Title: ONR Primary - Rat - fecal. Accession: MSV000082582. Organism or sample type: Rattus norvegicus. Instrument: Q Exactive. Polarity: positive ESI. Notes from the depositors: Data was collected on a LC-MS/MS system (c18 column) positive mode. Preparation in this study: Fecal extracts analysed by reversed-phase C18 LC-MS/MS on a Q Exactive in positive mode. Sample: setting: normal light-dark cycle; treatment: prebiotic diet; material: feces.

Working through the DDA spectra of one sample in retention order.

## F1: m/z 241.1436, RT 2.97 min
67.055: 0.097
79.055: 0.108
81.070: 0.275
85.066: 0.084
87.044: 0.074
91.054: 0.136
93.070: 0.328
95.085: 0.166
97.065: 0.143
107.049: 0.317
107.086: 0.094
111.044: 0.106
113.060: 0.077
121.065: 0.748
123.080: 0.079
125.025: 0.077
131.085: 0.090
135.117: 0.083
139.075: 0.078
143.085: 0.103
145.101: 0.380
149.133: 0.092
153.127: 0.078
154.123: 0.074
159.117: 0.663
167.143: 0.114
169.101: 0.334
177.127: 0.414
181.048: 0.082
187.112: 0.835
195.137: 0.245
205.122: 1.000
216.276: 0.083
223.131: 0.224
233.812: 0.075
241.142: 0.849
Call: Ion C13H21O4+, likely [M+H]+ of C13H20O4; structure open.
Peaks:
  67.055: C5H7+
  79.055: C6H7+
  81.070: C6H9+
  85.066: C5H9O+
  87.044: C4H7O2+
  91.054: C7H7+
  93.070: C7H9+
  95.085: C7H11+
  97.065: C6H9O+
  107.049: C7H7O+
  107.086: C8H11+
  111.044: C6H7O2+
  113.060: C6H9O2+
  121.065: C8H9O+
  123.080: C8H11O+
  131.085: C10H11+
  135.117: C10H15+
  139.075: C8H11O2+
  143.085: C11H11+ loss of C2H10O4
  145.101: C11H13+ loss of C2H8O4
  149.133: C11H17+ loss of C2H4O4
  153.127: C10H17O+ loss of C3H4O3
  159.117: C12H15+ loss of CH6O4
  167.143: C11H19O+ loss of C2H2O3
  169.101: C13H13+ loss of H8O4
  177.127: C12H17O+ loss of CH2O2 + H2O
  187.112: C13H15O+ loss of 3 H2O
  205.122: C13H17O2+ loss of 2 H2O
  241.142: precursor

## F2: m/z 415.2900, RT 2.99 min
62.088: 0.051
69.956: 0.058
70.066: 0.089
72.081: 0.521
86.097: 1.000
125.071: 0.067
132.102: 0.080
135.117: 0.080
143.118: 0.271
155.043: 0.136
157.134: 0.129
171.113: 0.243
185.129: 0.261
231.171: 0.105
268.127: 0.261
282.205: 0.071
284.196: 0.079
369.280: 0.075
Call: Ion C20H39N4O5+, likely [M+H]+ of C20H38N4O5; structure open.
Peaks:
  70.066: C4H8N+
  72.081: C4H10N+
  86.097: C5H12N+
  125.071: C6H9N2O+
  132.102: C6H14NO2+
  135.117: C10H15+
  143.118: C7H15N2O+
  157.134: C8H17N2O+
  171.113: C8H15N2O2+
  185.129: C9H17N2O2+
  231.171: C11H23N2O3+
  284.196: C14H26N3O3+

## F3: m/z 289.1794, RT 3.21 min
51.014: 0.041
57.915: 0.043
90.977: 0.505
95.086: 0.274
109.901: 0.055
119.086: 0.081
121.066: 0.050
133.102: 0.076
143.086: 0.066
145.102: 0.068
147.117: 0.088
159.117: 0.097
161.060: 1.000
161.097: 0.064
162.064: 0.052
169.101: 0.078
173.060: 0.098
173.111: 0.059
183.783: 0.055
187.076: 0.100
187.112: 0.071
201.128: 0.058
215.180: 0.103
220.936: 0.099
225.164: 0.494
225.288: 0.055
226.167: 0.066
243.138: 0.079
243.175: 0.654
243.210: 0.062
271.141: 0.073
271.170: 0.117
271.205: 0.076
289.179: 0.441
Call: The ion is C18H25O3+.
Peaks:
  95.086: C7H11+
  119.086: C9H11+
  133.102: C10H13+
  143.086: C11H11+
  145.102: C11H13+
  147.117: C11H15+
  159.117: C12H15+
  161.060: C10H9O2+
  169.101: C13H13+
  173.060: C11H9O2+
  187.076: C12H11O2+
  187.112: C13H15O+
  201.128: C14H17O+ loss of C4H8O2
  215.180: C16H23+ loss of C2H2O3
  225.164: C17H21+ loss of CH2O2 + H2O
  243.138: C16H19O2+ loss of C2H6O
  243.175: C17H23O+ loss of CH2O2
  271.170: C18H23O2+ loss of H2O
  289.179: precursor

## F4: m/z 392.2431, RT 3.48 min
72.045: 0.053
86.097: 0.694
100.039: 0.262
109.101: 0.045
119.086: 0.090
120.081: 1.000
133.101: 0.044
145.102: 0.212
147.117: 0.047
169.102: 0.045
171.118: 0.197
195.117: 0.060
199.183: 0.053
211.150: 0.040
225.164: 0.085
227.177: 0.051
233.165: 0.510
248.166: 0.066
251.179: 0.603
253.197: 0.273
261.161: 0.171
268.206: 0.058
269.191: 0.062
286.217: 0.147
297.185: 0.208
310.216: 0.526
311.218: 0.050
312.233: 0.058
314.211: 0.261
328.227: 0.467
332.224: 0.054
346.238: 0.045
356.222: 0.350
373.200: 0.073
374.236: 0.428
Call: Best ion formula, uncertain: C22H34NO5+.
Peaks:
  72.045: C3H6NO+
  86.097: C5H12N+
  100.039: C4H6NO2+
  109.101: C8H13+
  119.086: C9H11+
  120.081: C8H10N+
  133.101: C10H13+
  145.102: C11H13+
  147.117: C11H15+
  169.102: C13H13+
  171.118: C13H15+
  195.117: C15H15+
  225.164: C17H21+
  251.179: C19H23+
  268.206: C19H26N+
  269.191: C19H25O+
  286.217: C19H28NO+
  297.185: C20H25O2+ loss of C2H9NO3
  310.216: C21H28NO+ loss of CH6O4
  312.233: C21H30NO+ loss of CH4O4
  314.211: C20H28NO2+ loss of C2H6O3
  328.227: C21H30NO2+ loss of CH2O2 + H2O
  332.224: C20H30NO3+ loss of C2H4O2
  346.238: C21H32NO3+ loss of CH2O2
  356.222: C22H30NO3+ loss of 2 H2O

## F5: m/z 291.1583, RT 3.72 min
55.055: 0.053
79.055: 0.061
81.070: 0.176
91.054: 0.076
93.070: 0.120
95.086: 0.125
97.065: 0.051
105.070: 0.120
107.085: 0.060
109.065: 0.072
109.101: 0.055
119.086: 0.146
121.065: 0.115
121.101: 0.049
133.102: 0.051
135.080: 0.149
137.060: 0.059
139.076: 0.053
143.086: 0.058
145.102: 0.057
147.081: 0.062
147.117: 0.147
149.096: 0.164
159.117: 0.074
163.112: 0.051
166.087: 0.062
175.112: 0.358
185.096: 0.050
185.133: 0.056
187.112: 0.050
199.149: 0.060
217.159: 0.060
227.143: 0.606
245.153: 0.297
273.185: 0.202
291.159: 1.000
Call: Best ion formula, uncertain: C17H23O4+.
Peaks:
  55.055: C4H7+
  79.055: C6H7+
  81.070: C6H9+
  91.054: C7H7+
  93.070: C7H9+
  95.086: C7H11+
  97.065: C6H9O+
  105.070: C8H9+
  107.085: C8H11+
  109.065: C7H9O+
  109.101: C8H13+
  119.086: C9H11+
  121.065: C8H9O+
  121.101: C9H13+
  133.102: C10H13+
  135.080: C9H11O+
  137.060: C8H9O2+
  139.076: C8H11O2+
  143.086: C11H11+
  145.102: C11H13+
  147.081: C10H11O+
  147.117: C11H15+
  149.096: C10H13O+
  159.117: C12H15+
  163.112: C11H15O+
  175.112: C12H15O+
  185.096: C13H13O+
  185.133: C14H17+
  187.112: C13H15O+
  199.149: C15H19+ loss of C2H4O4
  217.159: C15H21O+ loss of C2H2O3
  227.143: C16H19O+ loss of CH2O2 + H2O
  245.153: C16H21O2+ loss of CH2O2
  291.159: precursor

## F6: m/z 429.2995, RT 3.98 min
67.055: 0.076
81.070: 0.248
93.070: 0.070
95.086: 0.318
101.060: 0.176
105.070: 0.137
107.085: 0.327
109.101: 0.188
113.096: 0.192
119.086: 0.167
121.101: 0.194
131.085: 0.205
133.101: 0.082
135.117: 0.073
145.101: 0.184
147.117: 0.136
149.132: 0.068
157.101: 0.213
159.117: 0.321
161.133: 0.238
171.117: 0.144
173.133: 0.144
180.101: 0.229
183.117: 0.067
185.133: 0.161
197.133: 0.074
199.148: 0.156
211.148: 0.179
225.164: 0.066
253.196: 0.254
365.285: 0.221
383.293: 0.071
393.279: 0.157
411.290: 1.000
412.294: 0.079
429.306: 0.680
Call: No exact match. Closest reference: Gitoxigenin, CC12CCC(O)CC1CCC1C2CCC2(C)C(C3=CC(=O)OC3)C(O)CC12O ([M+H-H2O]+ 373.2373), shifted by +56.0626 (+C4H8). Ion formula C27H41O4+. Treat the relationship as a lead only.
Peaks:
  67.055: C5H7+
  81.070: C6H9+
  93.070: C7H9+
  95.086: C7H11+
  105.070: C8H9+
  107.085: C8H11+
  109.101: C8H13+
  119.086: C9H11+
  121.101: C9H13+
  131.085: C10H11+
  133.101: C10H13+
  135.117: C10H15+
  145.101: C11H13+
  147.117: C11H15+
  149.132: C11H17+
  157.101: C12H13+
  159.117: C12H15+
  161.133: C12H17+
  171.117: C13H15+
  173.133: C13H17+
  183.117: C14H15+
  185.133: C14H17+
  197.133: C15H17+
  199.148: C15H19+
  211.148: C16H19+
  225.164: C17H21+
  253.196: C19H25+
  365.285: C26H37O+ loss of CH2O2 + H2O
  393.279: C27H37O2+ loss of 2 H2O
  411.290: C27H39O3+ loss of H2O

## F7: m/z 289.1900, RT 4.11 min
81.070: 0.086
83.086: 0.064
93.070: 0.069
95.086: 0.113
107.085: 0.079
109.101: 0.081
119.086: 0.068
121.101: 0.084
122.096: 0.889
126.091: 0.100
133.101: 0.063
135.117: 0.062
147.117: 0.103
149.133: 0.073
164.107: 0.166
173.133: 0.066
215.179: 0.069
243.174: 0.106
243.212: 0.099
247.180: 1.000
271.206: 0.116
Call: The ion is C17H25N2O2+.
Peaks:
  81.070: C6H9+
  83.086: C6H11+
  93.070: C7H9+
  95.086: C7H11+
  107.085: C8H11+
  109.101: C8H13+
  119.086: C9H11+
  121.101: C9H13+
  122.096: C8H12N+
  126.091: C7H12NO+
  133.101: C10H13+
  135.117: C10H15+
  147.117: C11H15+
  149.133: C11H17+
  164.107: C10H14NO+
  173.133: C13H17+
  215.179: C16H23+ loss of CH2N2O2
  247.180: C15H23N2O+ loss of C2H2O

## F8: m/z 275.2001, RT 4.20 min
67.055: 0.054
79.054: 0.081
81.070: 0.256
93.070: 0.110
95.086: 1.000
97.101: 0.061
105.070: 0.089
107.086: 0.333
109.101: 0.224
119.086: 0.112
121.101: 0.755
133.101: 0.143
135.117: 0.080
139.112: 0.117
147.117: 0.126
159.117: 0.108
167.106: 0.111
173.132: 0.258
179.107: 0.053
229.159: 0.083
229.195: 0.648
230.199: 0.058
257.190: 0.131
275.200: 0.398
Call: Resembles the [M+H]+ spectrum of 7-ethenyl-1,4a,7-trimethyl-3,4,4b,5,6,9,10,10a-octahydro-2H-phenanthrene-1-carboxylic acid (C=CC1(C)C=C2CCC3C(C)(C(=O)O)CCCC3(C)C2CC1, m/z 303.2319); the precursor differs by -C2H4. Formula C18H26O2, [M+H]+. The scaffold is a hypothesis.
Peaks:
  67.055: C5H7+
  79.054: C6H7+
  81.070: C6H9+
  93.070: C7H9+
  95.086: C7H11+
  105.070: C8H9+
  107.086: C8H11+
  109.101: C8H13+
  119.086: C9H11+
  121.101: C9H13+
  133.101: C10H13+
  135.117: C10H15+
  139.112: C9H15O+
  147.117: C11H15+
  159.117: C12H15+
  167.106: C10H15O2+
  173.132: C13H17+
  179.107: C11H15O2+ loss of C7H12
  229.195: C17H25+ loss of CH2O2
  257.190: C18H25O+ loss of H2O
  275.200: precursor

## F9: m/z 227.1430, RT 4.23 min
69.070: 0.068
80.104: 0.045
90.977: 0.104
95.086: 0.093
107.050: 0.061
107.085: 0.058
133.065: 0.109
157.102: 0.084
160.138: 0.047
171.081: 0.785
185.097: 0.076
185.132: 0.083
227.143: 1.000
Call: The ion is C16H19O+.
Peaks:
  69.070: C5H9+
  95.086: C7H11+
  107.050: C7H7O+
  107.085: C8H11+
  133.065: C9H9O+ loss of C7H10
  157.102: C12H13+ loss of C4H6O
  171.081: C12H11O+ loss of C4H8
  185.097: C13H13O+ loss of C3H6
  185.132: C14H17+ loss of C2H2O
  227.143: precursor

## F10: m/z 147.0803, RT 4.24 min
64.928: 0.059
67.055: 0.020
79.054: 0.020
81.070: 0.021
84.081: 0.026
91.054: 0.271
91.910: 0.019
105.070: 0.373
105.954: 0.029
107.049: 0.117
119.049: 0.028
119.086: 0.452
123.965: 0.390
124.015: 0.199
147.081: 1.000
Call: The ion is C10H11O+.
Possible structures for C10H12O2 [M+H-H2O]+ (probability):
  4-Isopropylbenzoic acid, CC(C)c1ccc(C(=O)O)cc1, p=0.05
  Thymoquinone, CC1=CC(=O)C(C(C)C)=CC1=O, p=0.03
  2,4,6-trimethylbenzoic acid, Cc1cc(C)c(C(=O)O)c(C)c1, p=0.03
  not listed, p=0.89
Peaks:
  67.055: C5H7+ loss of C5H4O
  79.054: C6H7+ loss of C4H4O
  81.070: C6H9+ loss of C4H2O
  91.054: C7H7+ loss of C3H4O
  105.070: C8H9+ loss of C2H2O
  107.049: C7H7O+ loss of C3H4
  119.049: C8H7O+ loss of C2H4
  119.086: C9H11+ loss of CO
  147.081: precursor

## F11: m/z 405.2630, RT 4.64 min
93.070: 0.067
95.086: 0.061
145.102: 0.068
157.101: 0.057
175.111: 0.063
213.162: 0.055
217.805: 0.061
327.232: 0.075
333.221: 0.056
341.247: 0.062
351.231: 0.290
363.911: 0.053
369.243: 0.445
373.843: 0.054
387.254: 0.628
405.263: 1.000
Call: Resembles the [M+H-H2O]+ spectrum of 12-Ketolithocholic acid (CC(CCC(=O)O)C1CCC2C3CCC4CC(O)CCC4(C)C3CC(=O)C12C, m/z 373.2737); the precursor differs by +O2. That gives C24H37O5+. The scaffold is a hypothesis.
Peaks:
  95.086: C7H11+
  145.102: C11H13+
  341.247: C23H33O2+ loss of CH2O2 + H2O
  351.231: C24H31O2+ loss of 3 H2O
  369.243: C24H33O3+ loss of 2 H2O
  387.254: C24H35O4+ loss of H2O
  405.263: precursor

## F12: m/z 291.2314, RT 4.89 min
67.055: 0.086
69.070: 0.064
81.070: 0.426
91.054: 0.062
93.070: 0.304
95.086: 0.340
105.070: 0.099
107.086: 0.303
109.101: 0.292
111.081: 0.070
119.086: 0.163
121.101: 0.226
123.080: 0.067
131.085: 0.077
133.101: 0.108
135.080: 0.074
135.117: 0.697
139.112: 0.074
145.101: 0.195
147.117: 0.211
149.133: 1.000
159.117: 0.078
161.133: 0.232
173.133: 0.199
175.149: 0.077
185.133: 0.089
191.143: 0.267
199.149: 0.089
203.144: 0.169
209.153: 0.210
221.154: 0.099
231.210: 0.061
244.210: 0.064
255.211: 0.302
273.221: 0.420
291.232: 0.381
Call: Ion C19H31O2+, likely [M+H]+ of C19H30O2; structure open.
Possible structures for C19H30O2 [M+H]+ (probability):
  androst-5-en-3beta,17beta-diol, CC12CCC(O)CC1=CCC1C2CCC2(C)C(O)CCC12, p=0.11
  not listed, p=0.89
Peaks:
  67.055: C5H7+
  69.070: C5H9+
  81.070: C6H9+
  91.054: C7H7+
  93.070: C7H9+
  95.086: C7H11+
  105.070: C8H9+
  107.086: C8H11+
  109.101: C8H13+
  111.081: C7H11O+
  119.086: C9H11+
  121.101: C9H13+
  123.080: C8H11O+
  131.085: C10H11+
  133.101: C10H13+
  135.080: C9H11O+
  135.117: C10H15+
  139.112: C9H15O+
  145.101: C11H13+
  147.117: C11H15+
  149.133: C11H17+
  159.117: C12H15+
  161.133: C12H17+
  173.133: C13H17+
  175.149: C13H19+
  191.143: C13H19O+
  203.144: C14H19O+ loss of C5H12O
  209.153: C13H21O2+ loss of C6H10
  221.154: C14H21O2+ loss of C5H10
  231.210: C17H27+ loss of C2H4O2
  255.211: C19H27+ loss of 2 H2O
  273.221: C19H29O+ loss of H2O
  291.232: precursor

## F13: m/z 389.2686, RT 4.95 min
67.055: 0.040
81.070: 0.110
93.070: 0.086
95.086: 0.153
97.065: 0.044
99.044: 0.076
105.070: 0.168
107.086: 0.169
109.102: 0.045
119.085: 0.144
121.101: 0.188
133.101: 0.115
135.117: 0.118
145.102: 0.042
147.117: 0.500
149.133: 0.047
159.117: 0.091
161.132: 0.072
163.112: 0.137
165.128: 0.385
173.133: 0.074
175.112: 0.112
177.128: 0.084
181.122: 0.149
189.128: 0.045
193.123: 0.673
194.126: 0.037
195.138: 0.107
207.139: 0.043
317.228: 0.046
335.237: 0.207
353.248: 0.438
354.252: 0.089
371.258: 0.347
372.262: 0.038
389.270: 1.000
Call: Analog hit: ChenoDeoxyCholic acid | CC(CCC(=O)O)C1CCC2C3C(O)CC4CC(O)CCC4(C)C3CCC12C | [M+H-H2O]+ | delta +13.9793 | +O -H2. Ion formula C24H37O4+. The formula is firmer than the structure.
Peaks:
  67.055: C5H7+
  81.070: C6H9+
  93.070: C7H9+
  95.086: C7H11+
  97.065: C6H9O+
  99.044: C5H7O2+
  105.070: C8H9+
  107.086: C8H11+
  109.102: C8H13+
  119.085: C9H11+
  121.101: C9H13+
  133.101: C10H13+
  135.117: C10H15+
  145.102: C11H13+
  147.117: C11H15+
  149.133: C11H17+
  159.117: C12H15+
  161.132: C12H17+
  163.112: C11H15O+
  165.128: C11H17O+
  173.133: C13H17+
  175.112: C12H15O+
  177.128: C12H17O+
  181.122: C11H17O2+
  189.128: C13H17O+
  193.123: C12H17O2+
  195.138: C12H19O2+
  207.139: C13H19O2+
  335.237: C24H31O+ loss of 3 H2O
  353.248: C24H33O2+ loss of 2 H2O
  371.258: C24H35O3+ loss of H2O
  389.270: precursor

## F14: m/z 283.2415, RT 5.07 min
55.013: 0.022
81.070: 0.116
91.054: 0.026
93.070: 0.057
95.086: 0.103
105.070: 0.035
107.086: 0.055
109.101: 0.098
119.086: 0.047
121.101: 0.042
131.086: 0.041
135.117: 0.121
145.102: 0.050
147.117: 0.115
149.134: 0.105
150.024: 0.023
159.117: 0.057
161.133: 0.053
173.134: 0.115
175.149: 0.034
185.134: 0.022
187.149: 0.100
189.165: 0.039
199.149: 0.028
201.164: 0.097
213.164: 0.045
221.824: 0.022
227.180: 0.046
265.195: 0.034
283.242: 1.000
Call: The ion is C21H31+.
Possible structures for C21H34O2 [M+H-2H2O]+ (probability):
  C=CC1CCC2C3C(O)CC4CC(O)CCC4(C)C3CCC12C, p=0.16
  C=CC1CCC2C3CCC4CC(O)CCC4(C)C3CC(O)C12C, p=0.09
  not listed, p=0.75
Peaks:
  81.070: C6H9+
  91.054: C7H7+
  93.070: C7H9+
  95.086: C7H11+
  105.070: C8H9+
  107.086: C8H11+
  109.101: C8H13+
  119.086: C9H11+
  121.101: C9H13+
  131.086: C10H11+
  135.117: C10H15+
  145.102: C11H13+
  147.117: C11H15+
  149.134: C11H17+
  159.117: C12H15+
  161.133: C12H17+
  175.149: C13H19+
  187.149: C14H19+ loss of C7H12
  189.165: C14H21+ loss of C7H10
  199.149: C15H19+ loss of C6H12
  201.164: C15H21+ loss of C6H10
  213.164: C16H21+ loss of C5H10
  227.180: C17H23+ loss of C4H8
  283.242: precursor

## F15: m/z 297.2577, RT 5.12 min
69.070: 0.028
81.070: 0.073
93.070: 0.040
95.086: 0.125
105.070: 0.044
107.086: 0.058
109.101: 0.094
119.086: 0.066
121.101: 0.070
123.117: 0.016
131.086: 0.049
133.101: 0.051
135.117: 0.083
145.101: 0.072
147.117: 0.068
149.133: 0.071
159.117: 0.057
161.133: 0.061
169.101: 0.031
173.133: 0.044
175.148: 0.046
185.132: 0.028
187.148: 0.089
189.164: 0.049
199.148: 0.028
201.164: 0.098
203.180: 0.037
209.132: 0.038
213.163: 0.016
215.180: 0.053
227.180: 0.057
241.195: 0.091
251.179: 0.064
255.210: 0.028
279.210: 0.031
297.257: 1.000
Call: The ion is C22H33+.
Peaks:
  69.070: C5H9+
  81.070: C6H9+
  93.070: C7H9+
  95.086: C7H11+
  105.070: C8H9+
  107.086: C8H11+
  109.101: C8H13+
  119.086: C9H11+
  121.101: C9H13+
  123.117: C9H15+
  131.086: C10H11+
  133.101: C10H13+
  135.117: C10H15+
  145.101: C11H13+
  147.117: C11H15+
  149.133: C11H17+
  159.117: C12H15+
  161.133: C12H17+
  169.101: C13H13+
  173.133: C13H17+
  175.148: C13H19+
  185.132: C14H17+
  187.148: C14H19+
  189.164: C14H21+
  199.148: C15H19+ loss of C7H14
  201.164: C15H21+ loss of C7H12
  203.180: C15H23+ loss of C7H10
  213.163: C16H21+ loss of C6H12
  215.180: C16H23+ loss of C6H10
  227.180: C17H23+ loss of C5H10
  241.195: C18H25+ loss of C4H8
  255.210: C19H27+ loss of C3H6
  297.257: precursor

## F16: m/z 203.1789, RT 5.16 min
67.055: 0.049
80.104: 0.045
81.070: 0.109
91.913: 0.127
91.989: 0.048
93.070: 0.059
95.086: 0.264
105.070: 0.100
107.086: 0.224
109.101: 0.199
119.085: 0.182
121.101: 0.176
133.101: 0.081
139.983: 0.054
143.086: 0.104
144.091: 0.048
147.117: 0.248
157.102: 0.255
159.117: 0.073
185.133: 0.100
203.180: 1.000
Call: The ion is C15H23+.
Peaks:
  67.055: C5H7+
  81.070: C6H9+
  93.070: C7H9+
  95.086: C7H11+
  105.070: C8H9+ loss of C7H14
  107.086: C8H11+ loss of C7H12
  109.101: C8H13+ loss of C7H10
  119.085: C9H11+ loss of C6H12
  121.101: C9H13+ loss of C6H10
  133.101: C10H13+ loss of C5H10
  147.117: C11H15+ loss of C4H8
  159.117: C12H15+ loss of C3H8
  203.180: precursor

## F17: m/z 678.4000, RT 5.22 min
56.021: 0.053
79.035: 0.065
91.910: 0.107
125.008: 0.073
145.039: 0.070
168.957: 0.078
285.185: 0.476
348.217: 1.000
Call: Ion C40H56NO8+, likely [2M+NH4]+ of C20H26O4; structure open. Likely class: Prenol lipids. This ion alone may not settle the call.
Peaks:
  125.008: C2H5O6+
  285.185: C19H25O2+
  348.217: C20H30NO4+

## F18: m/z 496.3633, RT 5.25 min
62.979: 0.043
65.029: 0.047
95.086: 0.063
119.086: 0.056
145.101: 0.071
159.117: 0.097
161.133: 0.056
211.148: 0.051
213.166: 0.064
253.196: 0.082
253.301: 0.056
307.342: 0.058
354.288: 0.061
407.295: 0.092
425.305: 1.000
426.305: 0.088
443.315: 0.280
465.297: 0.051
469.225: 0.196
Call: Ion C28H50NO6+, likely [M+NH4]+ of C28H46O6; structure open. Likely class: Steroids and steroid derivatives.
Possible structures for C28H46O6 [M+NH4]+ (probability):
  CC(CC=CC(CO)CC(=O)O)C1CCC2C3C(O)CC4CC(O)CCC4(C)C3CC(O)C12C, p=0.17
  not listed, p=0.83
Peaks:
  95.086: C7H11+
  119.086: C9H11+
  145.101: C11H13+
  159.117: C12H15+
  161.133: C12H17+
  211.148: C16H19+
  253.196: C19H25+
  407.295: C28H39O2+ loss of H11NO4
  425.305: C28H41O3+ loss of H9NO3
  443.315: C28H43O4+ loss of 2 H2O + NH3
